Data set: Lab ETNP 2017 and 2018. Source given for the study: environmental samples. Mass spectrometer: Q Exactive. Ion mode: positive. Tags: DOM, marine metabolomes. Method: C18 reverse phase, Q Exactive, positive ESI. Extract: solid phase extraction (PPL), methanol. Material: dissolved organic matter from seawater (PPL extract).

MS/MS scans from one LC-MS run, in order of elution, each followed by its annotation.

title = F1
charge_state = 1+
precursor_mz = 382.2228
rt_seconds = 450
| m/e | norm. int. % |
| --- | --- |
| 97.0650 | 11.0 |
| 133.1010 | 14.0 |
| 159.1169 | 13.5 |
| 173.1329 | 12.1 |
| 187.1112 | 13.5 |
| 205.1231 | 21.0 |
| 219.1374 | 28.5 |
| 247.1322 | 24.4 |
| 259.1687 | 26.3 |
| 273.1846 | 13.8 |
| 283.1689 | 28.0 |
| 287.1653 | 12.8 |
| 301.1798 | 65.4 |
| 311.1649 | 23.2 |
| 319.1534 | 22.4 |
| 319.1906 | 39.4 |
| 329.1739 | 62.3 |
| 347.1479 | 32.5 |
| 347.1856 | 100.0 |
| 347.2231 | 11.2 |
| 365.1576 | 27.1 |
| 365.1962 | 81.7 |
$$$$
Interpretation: C20H32NO6+; most likely C20H28O6 as [M+NH4]+. No structure assigned.
Peak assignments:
m/z 97.0650 C6H9O+
m/z 133.1010 C10H13+
m/z 159.1169 C12H15+
m/z 173.1329 C13H17+
m/z 187.1112 C13H15O+ (C7H17NO5 lost)
m/z 205.1231 C13H17O2+ (C7H15NO4 lost)
m/z 219.1374 C14H19O2+ (C6H13NO4 lost)
m/z 247.1322 C15H19O3+ (C5H13NO3 lost)
m/z 259.1687 C17H23O2+ (C3H9NO4 lost)
m/z 273.1846 C18H25O2+ (C2H7NO4 lost)
m/z 283.1689 C19H23O2+ (CH9NO4 lost)
m/z 287.1653 C18H23O3+ (C2H9NO3 lost)
m/z 301.1798 C19H25O3+ (CH7NO3 lost)
m/z 311.1649 C20H23O3+ (H9NO3 lost)
m/z 319.1534 C18H23O5+ (C2H9NO lost)
m/z 319.1906 C19H27O4+ (CH5NO2 lost)
m/z 329.1739 C20H25O4+ (2 H2O + NH3 lost)
m/z 347.1856 C20H27O5+ (H2O + NH3 lost)
m/z 365.1962 C20H29O6+ (NH3 lost)

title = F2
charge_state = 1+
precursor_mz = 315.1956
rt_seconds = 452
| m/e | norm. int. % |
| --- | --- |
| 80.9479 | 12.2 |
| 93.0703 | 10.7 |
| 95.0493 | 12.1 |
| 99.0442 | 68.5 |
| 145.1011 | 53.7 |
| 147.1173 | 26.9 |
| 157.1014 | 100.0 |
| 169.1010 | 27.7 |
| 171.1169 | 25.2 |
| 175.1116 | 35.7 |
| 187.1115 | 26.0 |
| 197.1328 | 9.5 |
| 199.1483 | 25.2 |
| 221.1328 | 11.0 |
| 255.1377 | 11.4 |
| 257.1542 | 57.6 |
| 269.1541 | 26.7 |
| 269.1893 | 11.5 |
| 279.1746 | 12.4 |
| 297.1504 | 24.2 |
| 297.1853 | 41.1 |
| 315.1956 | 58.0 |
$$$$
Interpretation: The ion is C20H27O3+.
Peak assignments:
m/z 93.0703 C7H9+
m/z 95.0493 C6H7O+
m/z 99.0442 C5H7O2+
m/z 145.1011 C11H13+ (C9H14O3 lost)
m/z 147.1173 C11H15+ (C9H12O3 lost)
m/z 157.1014 C12H13+ (C8H14O3 lost)
m/z 169.1010 C13H13+ (C7H14O3 lost)
m/z 171.1169 C13H15+ (C7H12O3 lost)
m/z 175.1116 C12H15O+ (C8H12O2 lost)
m/z 187.1115 C13H15O+ (C7H12O2 lost)
m/z 197.1328 C15H17+ (C5H10O3 lost)
m/z 199.1483 C15H19+ (C5H8O3 lost)
m/z 221.1328 C17H17+ (C3H10O3 lost)
m/z 255.1377 C17H19O2+ (C3H8O lost)
m/z 257.1542 C17H21O2+ (C3H6O lost)
m/z 269.1541 C18H21O2+ (C2H6O lost)
m/z 269.1893 C19H25O+ (CH2O2 lost)
m/z 279.1746 C20H23O+ (2 H2O lost)
m/z 297.1853 C20H25O2+ (H2O lost)
m/z 315.1956 C20H27O3+ (precursor)

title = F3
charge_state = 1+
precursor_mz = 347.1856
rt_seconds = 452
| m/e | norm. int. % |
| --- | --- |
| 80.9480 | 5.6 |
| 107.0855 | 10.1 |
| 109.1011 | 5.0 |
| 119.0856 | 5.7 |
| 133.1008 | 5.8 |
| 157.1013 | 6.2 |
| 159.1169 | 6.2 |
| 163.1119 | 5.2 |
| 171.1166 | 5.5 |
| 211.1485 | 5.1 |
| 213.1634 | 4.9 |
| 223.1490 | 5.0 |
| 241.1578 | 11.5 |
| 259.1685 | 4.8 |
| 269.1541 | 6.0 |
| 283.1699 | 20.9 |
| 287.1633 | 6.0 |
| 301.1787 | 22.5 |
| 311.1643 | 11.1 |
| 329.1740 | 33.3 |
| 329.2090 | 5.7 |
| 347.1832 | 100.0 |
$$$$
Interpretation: Not annotated.
